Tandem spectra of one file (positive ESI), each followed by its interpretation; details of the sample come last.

add_spectrum(Spectrum="F1", PrecursorMz=295.1287, Z="1+", peaks=[(91.0533, 0.148, "C7H7+"), (103.0536, 0.336, "C8H7+"), (115.0511, 0.079, "C4H7N2O2+"), (120.0801, 1.000, "C8H10N+"), (130.0633, 0.178, "C9H8N+"), (132.0802, 0.139, "C9H10N+"), (134.0989, 0.081), (144.0735, 0.150), (162.0917, 0.073, "C10H12NO+"), (234.1168, 0.127)])
Interpretation: C14H19N2O5+; most likely C14H18N2O5 as [M+H]+. No structure assigned. Likely class: Carboxylic acids and derivatives. Confidence 0.90. It comes off at 1.1 min.
Possible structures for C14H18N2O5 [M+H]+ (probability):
10% Glutamylphenylalanine, NC(CCC(=O)NC(Cc1ccccc1)C(=O)O)C(=O)O
90% not listed

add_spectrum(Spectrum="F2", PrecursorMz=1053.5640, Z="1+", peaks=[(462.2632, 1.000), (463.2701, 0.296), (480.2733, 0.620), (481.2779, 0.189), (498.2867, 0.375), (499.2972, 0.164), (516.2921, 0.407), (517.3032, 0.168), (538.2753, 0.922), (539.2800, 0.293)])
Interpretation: Composition C52H90N2NaO14S2+; not identified further. Likely class: Steroids and steroid derivatives. Confidence 1.00. It comes off at 4.6 min.

add_spectrum(Spectrum="F3", PrecursorMz=180.1015, Z="1+", peaks=[(77.0360, 0.067), (91.0550, 0.091, "C7H7+ loss of C3H7NO2"), (93.0659, 0.048), (103.0532, 1.000, "C8H7+ loss of C2H7NO2"), (104.0563, 0.213), (119.0691, 0.128), (120.0821, 0.336, "C8H10N+ loss of C2H4O2"), (131.0614, 0.032), (146.0600, 0.090, "C9H8NO+ loss of CH6O"), (160.0783, 0.030)])
Interpretation: C10H14NO2+; most likely C10H13NO2 as [M+H]+. No structure assigned. Confidence 0.98. It comes off at 2.6 min.
Possible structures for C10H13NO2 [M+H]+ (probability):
22% Methyl l-phenylalaninate, COC(=O)C(N)Cc1ccccc1
3% N-(2-hydroxy-2-phenylethyl)acetamide, CC(=O)NCC(O)c1ccccc1
75% not listed

add_spectrum(Spectrum="F4", PrecursorMz=237.1224, Z="1+", peaks=[(79.0557, 0.031), (84.0797, 0.079, "C5H10N+"), (91.0544, 0.041, "C7H7+"), (103.0547, 0.444, "C8H7+"), (104.0564, 0.089), (118.0623, 0.024), (120.0809, 1.000, "C8H10N+"), (121.0817, 0.119), (130.0640, 0.025), (139.0809, 0.024)])
Interpretation: C12H17N2O3+; most likely C12H16N2O3 as [M+H]+. No structure assigned. Likely class: Carboxylic acids and derivatives. Confidence 0.95. It comes off at 2.0 min.

add_spectrum(Spectrum="F5", PrecursorMz=1048.6093, Z="1+", peaks=[(462.2665, 1.000), (463.2728, 0.297), (480.2764, 0.662), (498.2841, 0.896), (499.2932, 0.225), (516.2993, 0.842), (517.3065, 0.153), (538.2853, 0.217), (1031.5925, 0.279, "C52H91N2O14S2+ loss of NH3"), (1032.5928, 0.203, "C51H90N3O14S2+ loss of CH4")])
Interpretation: Composition C52H94N3O14S2+; not identified further. Another ion of the same compound would help confirm this. Confidence 0.93. It comes off at 4.5 min.

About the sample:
Species: Mus musculus
Instrument: maXis
Material: duodenum
Treatment: gavage of Taurocholic acid
Health: healthy
Background: antibiotic treated (ampicillin, vancomycin, neomycin, metronidazole)
Method: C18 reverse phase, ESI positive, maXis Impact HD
Extract: methanol-water (7:3)
Data set: Antibiotic Mice All Tissue
Tags: Antibiotics, Bile Acids, Mice tissue
